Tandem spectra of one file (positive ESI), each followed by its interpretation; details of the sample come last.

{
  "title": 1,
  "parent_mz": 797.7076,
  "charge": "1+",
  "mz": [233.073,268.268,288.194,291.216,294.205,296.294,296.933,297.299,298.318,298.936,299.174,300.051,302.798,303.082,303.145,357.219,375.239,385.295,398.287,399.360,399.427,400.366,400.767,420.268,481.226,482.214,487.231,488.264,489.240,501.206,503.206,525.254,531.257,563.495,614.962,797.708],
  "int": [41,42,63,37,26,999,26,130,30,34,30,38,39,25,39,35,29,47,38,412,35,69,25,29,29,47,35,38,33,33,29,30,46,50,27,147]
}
Ion formula C46H93N4O6+; adduct and structure open. RT = 363 s.
Peak assignments: 797.708 precursor; 563.495 C31H67N2O6+; 296.294 C19H38NO+
Structure candidates for C23H46N2O3 [2M+H]+, most likely first: pendecamaine, CCCCCCCCCCCCCCCC(=O)NCCC[N+](C)(C)CC(=O)[O-]: 30%; other: 70%

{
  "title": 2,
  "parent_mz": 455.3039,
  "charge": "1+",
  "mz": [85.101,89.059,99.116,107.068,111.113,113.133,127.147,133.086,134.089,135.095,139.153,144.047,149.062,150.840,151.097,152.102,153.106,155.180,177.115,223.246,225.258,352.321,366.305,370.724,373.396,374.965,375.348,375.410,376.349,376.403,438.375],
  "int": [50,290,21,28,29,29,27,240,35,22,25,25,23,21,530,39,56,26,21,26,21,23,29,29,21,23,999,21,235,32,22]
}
C22H47O7S+; most likely C22H46O7S as [M+H]+. No structure assigned. Likely class: Organic sulfuric acids and derivatives. RT = 468 s.
Peak assignments: 375.348 C22H47O4+ loss of SO3; 151.097 C6H15O4+; 133.086 C6H13O3+; 89.059 C4H9O2+; 85.101 C6H13+
Structure candidates for C22H46O7S [M+H]+, most likely first: 2-[2-(2-hexadecoxyethoxy)ethoxy]ethyl hydrogen sulfate, CCCCCCCCCCCCCCCCOCCOCCOCCOS(=O)(=O)O: 46%; other: 54%

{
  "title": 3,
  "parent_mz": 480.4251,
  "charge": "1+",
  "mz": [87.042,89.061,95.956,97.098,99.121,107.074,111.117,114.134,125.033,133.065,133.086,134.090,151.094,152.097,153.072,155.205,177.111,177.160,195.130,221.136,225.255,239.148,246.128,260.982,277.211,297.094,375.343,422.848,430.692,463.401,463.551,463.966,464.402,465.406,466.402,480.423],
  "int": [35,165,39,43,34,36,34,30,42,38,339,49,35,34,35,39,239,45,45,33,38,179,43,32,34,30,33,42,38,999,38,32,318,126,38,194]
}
C26H58NO6+; most likely C26H54O6 as [M+NH4]+. No structure assigned. Likely class: Organooxygen compounds. RT = 497 s.
Peak assignments: 480.423 precursor; 463.401 C26H55O6+ loss of NH3; 239.148 C10H23O6+
Structure candidates for C26H54O6 [M+NH4]+, most likely first: 2-[2-[2-[2-(2-hexadecoxyethoxy)ethoxy]ethoxy]ethoxy]ethanol, CCCCCCCCCCCCCCCCOCCOCCOCCOCCOCCO: 46%; other: 54%

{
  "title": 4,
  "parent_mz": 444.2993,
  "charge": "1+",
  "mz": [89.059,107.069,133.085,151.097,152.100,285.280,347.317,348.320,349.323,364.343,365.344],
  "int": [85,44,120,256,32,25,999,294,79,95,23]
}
C20H46NO7S+; most likely C20H42O7S as [M+NH4]+. No structure assigned. Likely class: Organic sulfuric acids and derivatives. RT = 410 s.
Peak assignments: 347.317 C20H43O4+ loss of H3NO3S; 151.097 C6H15O4+; 133.085 C6H13O3+; 107.069 C4H11O3+; 89.059 C4H9O2+
Structure candidates for C20H42O7S [M+NH4]+, most likely first: 2-[2-(2-tetradecoxyethoxy)ethoxy]ethyl hydrogen sulfate, CCCCCCCCCCCCCCOCCOCCOCCOS(=O)(=O)O: 50%; other: 50%

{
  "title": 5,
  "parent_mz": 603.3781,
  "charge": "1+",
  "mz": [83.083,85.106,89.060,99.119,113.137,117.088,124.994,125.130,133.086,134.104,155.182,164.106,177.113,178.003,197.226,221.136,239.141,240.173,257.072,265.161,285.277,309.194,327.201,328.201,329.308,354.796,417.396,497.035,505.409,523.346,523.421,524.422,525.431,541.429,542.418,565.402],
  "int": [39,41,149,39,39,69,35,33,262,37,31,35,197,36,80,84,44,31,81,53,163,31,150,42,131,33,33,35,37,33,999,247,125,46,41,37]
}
C28H59O11S+; most likely C28H58O11S as [M+H]+. No structure assigned. Likely class: Organic sulfuric acids and derivatives. RT = 428 s.
Peak assignments: 523.421 C28H59O8+ loss of SO3; 329.308 C20H41O3+; 285.277 C18H37O2+; 265.161 C16H25OS+; 239.141 C17H19O+; 197.226 C14H29+; 177.113 C8H17O4+; 133.086 C6H13O3+; 89.060 C4H9O2+
Structure candidates for C28H58O11S [M+H]+, most likely first: CCCCCCCCCCCCCCOCCOCCOCCOCCOCCOCCOCCOS(=O)(=O)O: 52%; other: 48%

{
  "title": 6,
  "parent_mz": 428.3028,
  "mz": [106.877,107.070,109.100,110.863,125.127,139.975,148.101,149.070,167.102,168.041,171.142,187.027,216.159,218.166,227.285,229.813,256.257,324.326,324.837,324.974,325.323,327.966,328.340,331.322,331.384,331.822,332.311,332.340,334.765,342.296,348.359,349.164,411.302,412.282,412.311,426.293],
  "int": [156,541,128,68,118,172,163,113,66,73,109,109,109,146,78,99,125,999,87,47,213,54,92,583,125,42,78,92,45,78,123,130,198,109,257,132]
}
No confident match or formula. RT = 465 s

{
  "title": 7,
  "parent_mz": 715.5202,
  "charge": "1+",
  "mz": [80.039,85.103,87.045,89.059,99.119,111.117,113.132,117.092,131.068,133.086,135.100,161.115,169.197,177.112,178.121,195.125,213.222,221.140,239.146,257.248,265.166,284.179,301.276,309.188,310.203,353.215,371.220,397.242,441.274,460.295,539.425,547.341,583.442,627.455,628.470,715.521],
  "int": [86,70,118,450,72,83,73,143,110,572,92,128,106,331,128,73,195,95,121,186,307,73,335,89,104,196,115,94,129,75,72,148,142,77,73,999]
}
C36H75O13+; most likely C36H74O13 as [M+H]+. No structure assigned. Likely class: Organooxygen compounds. RT = 409 s.
Peak assignments: 715.521 precursor; 583.442 C30H63O10+; 397.242 C18H37O9+; 371.220 C23H31O4+; 353.215 C16H33O8+; 309.188 C14H29O7+; 265.166 C12H25O6+; 257.248 C16H33O2+; 213.222 C14H29O+; 177.112 C8H17O4+; 135.100 C6H15O3+; 133.086 C6H13O3+; 117.092 C6H13O2+; 113.132 C8H17+; 111.117 C8H15+; 89.059 C4H9O2+; 87.045 C4H7O2+
Structure candidates for C36H74O13 [M+H]+, most likely first: CCCCCCCCCCCCOCCOCCOCCOCCOCCOCCOCCOCCOCCOCCOCCOCCO: 30%; other: 70%

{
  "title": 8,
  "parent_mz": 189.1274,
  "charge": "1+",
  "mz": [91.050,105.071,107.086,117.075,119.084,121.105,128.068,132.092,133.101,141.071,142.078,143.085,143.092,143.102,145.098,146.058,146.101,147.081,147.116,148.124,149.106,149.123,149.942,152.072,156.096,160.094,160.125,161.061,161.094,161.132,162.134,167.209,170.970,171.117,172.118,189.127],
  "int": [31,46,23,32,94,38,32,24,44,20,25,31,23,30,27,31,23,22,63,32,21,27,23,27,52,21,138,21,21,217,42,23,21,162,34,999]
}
Ion formula C13H17O+; adduct and structure open. RT = 435 s.
Peak assignments: 189.127 precursor; 171.117 C13H15+ loss of H2O; 161.132 C12H17+ loss of CO; 147.116 C11H15+ loss of C2H2O; 147.081 C10H11O+ loss of C3H6; 143.085 C11H11+ loss of C2H6O; 141.071 C11H9+ loss of C2H8O; 133.101 C10H13+ loss of C3H4O; 119.084 C9H11+ loss of C4H6O; 107.086 C8H11+ loss of C5H6O; 105.071 C8H9+ loss of C5H8O
Structure candidates for C13H16O [M+H]+, most likely first: 8-methyl-9-methylidenetricyclo[3.3.3.01,5]undec-7-en-2-one, C=C1CCC23CC=C(C)C12C(=O)CC3: 20%; CC12CCC=C3CCC=C(C=O)C1C32: 11%; 8,11-dimethyltricyclo[5.2.2.01,5]undeca-3,10-dien-9-one, CC1=CC23CC=CC2CC1C(C)C3=O: 7%; other: 62%

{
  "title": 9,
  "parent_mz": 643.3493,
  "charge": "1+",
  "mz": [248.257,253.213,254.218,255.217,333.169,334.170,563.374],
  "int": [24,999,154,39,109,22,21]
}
Ion formula C28H60NaO10S2+; adduct and structure open. Likely class: Organic sulfuric acids and derivatives. RT = 343 s.
Peak assignments: 253.213 C14H30NaO2+
Structure candidates for C14H30O5S [2M+Na]+, most likely first: C12-ae1s (tentative), CCCCCCCCCCCCOCCOS(=O)(=O)O: 30%; other: 70%

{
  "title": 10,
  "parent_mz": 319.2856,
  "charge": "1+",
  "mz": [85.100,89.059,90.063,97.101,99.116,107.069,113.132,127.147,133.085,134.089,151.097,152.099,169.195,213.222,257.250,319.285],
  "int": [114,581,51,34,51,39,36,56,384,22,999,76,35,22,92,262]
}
Ion formula C18H39O4+; adduct and structure open. Likely class: Organooxygen compounds. RT = 355 s.
Peak assignments: 319.285 precursor; 151.097 C6H15O4+; 127.147 C9H19+; 99.116 C7H15+; 85.100 C6H13+

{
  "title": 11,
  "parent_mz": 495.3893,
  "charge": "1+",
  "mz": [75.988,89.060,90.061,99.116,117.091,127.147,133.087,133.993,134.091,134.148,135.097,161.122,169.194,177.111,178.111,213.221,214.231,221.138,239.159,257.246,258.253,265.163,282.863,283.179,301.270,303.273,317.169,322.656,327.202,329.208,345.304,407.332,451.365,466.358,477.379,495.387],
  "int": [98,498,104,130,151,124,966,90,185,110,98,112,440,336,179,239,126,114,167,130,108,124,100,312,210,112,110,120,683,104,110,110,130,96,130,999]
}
C26H55O8+; most likely C26H54O8 as [M+H]+. No structure assigned. Likely class: Organooxygen compounds. RT = 378 s.
Peak assignments: 495.387 precursor; 477.379 C26H53O7+ loss of H2O; 451.365 C24H51O7+ loss of C2H4O; 327.202 C14H31O8+; 265.163 C12H25O6+; 257.246 C16H33O2+; 221.138 C10H21O5+; 213.221 C14H29O+; 177.111 C8H17O4+; 169.194 C12H25+; 133.087 C6H13O3+; 127.147 C9H19+; 117.091 C6H13O2+; 99.116 C7H15+; 89.060 C4H9O2+
Structure candidates for C26H54O8 [M+H]+, most likely first: Dodecylheptaglycol, CCCCCCCCCCCCOCCOCCOCCOCCOCCOCCOCCO: 30%; other: 70%

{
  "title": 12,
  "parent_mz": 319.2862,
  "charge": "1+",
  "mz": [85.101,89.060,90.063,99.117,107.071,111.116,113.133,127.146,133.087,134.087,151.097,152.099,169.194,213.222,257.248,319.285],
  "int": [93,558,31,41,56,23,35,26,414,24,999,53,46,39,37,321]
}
Ion formula C18H39O4+; adduct and structure open. Likely class: Organooxygen compounds. RT = 417 s.
Peak assignments: 319.285 precursor; 169.194 C12H25+; 151.097 C6H15O4+; 107.071 C4H11O3+; 99.117 C7H15+; 85.101 C6H13+

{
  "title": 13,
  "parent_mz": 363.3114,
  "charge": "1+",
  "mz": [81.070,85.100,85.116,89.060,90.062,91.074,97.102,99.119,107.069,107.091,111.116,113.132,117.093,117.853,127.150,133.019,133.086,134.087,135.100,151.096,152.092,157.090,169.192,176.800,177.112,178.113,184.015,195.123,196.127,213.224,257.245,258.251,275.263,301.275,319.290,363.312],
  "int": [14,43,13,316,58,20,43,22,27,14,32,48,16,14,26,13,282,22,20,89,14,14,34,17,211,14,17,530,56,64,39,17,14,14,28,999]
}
[M+H]+ of C20H42O5. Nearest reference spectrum 3,6,9,12-Tetraoxatetracosan-1-ol, CCCCCCCCCCCCOCCOCCOCCOCCO; the fit is partial, so an isomer is as likely. Chain isomers are possible. RT = 358 s.
Peak assignments: 363.312 precursor; 301.275 C18H37O3+ loss of C2H6O2; 257.245 C16H33O2+; 195.123 C8H19O5+; 151.096 C6H15O4+; 135.100 C6H15O3+

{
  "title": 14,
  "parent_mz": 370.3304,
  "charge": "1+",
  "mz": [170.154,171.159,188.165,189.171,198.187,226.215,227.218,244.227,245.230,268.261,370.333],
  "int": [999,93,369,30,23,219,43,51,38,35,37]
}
C22H44NO3+; most likely C22H43NO3 as [M+H]+. No structure assigned. RT = 480 s.
Peak assignments: 370.333 precursor; 244.227 C14H30NO2+; 226.215 C14H28NO+; 188.165 C10H22NO2+; 170.154 C10H20NO+

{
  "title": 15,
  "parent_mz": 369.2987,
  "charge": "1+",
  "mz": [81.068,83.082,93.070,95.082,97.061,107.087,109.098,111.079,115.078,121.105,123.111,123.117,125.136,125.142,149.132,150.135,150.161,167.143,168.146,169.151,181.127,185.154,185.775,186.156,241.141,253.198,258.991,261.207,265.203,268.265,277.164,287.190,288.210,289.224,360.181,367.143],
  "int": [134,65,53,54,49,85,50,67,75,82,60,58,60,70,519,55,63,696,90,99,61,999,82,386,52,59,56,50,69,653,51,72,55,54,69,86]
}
Ion formula C22H41O4+; adduct and structure open. RT = 344 s.
Peak assignments: 261.207 C14H29O4+; 241.141 C13H21O4+; 185.154 C11H21O2+; 167.143 C11H19O+; 149.132 C11H17+; 123.117 C9H15+; 111.079 C7H11O+; 107.087 C8H11+; 93.070 C7H9+

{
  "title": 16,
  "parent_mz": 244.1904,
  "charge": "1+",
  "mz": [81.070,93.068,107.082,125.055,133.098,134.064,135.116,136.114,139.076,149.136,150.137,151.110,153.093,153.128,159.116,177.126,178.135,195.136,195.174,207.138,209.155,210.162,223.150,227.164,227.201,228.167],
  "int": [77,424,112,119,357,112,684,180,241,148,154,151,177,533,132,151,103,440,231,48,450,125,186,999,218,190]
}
Ion formula C13H26NO3+; adduct and structure open. RT = 323 s.
Peak assignments: 227.164 C13H23O3+ loss of NH3; 209.155 C13H21O2+ loss of H2O + NH3; 195.136 C12H19O2+ loss of CH7NO; 177.126 C12H17O+ loss of CH9NO2; 159.116 C12H15+ loss of CH11NO3; 153.128 C10H17O+ loss of C3H9NO2; 135.116 C10H15+; 81.070 C6H9+

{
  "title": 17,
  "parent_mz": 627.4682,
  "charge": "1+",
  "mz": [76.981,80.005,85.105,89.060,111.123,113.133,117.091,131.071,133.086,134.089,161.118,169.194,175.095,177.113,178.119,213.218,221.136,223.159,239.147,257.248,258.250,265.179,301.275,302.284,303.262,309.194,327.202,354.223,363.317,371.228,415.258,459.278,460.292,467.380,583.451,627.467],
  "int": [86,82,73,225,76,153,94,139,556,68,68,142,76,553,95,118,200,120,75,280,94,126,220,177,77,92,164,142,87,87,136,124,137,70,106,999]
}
C32H67O11+; most likely C32H66O11 as [M+H]+. No structure assigned. Likely class: Organooxygen compounds. RT = 412 s.
Peak assignments: 627.467 precursor; 459.278 C20H43O11+; 371.228 C16H35O9+; 327.202 C14H31O8+; 301.275 C18H37O3+; 265.179 C16H25O3+; 257.248 C16H33O2+; 239.147 C10H23O6+; 177.113 C8H17O4+; 175.095 C8H15O4+; 169.194 C12H25+; 161.118 C8H17O3+; 133.086 C6H13O3+; 131.071 C6H11O3+; 117.091 C6H13O2+; 113.133 C8H17+; 89.060 C4H9O2+
Structure candidates for C32H66O11 [M+H]+, most likely first: CCCCCCCCCCCCOCCOCCOCCOCCOCCOCCOCCOCCOCCOCCO: 46%; other: 54%

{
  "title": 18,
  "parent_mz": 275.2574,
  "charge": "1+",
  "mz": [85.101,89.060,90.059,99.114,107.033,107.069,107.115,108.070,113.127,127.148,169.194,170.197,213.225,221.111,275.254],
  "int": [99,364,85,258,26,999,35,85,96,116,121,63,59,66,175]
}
C16H35O3+; most likely C16H34O3 as [M+H]+. No structure assigned. Likely class: Organooxygen compounds. RT = 348 s.
Peak assignments: 169.194 C12H25+; 127.148 C9H19+; 107.069 C4H11O3+; 85.101 C6H13+
Structure candidates for C16H34O3 [M+H]+, most likely first: 2-(2-dodecoxyethoxy)ethanol, CCCCCCCCCCCCOCCOCCO: 62%; other: 38%

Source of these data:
Organism listed for the study: Homo sapiens
Instrument: maXis
Run details: method: UPLC-Q-TOF maXis positive mode; material: personal beauty product
Project: Personal Beauty products used during T0 and T7-T9
Accession: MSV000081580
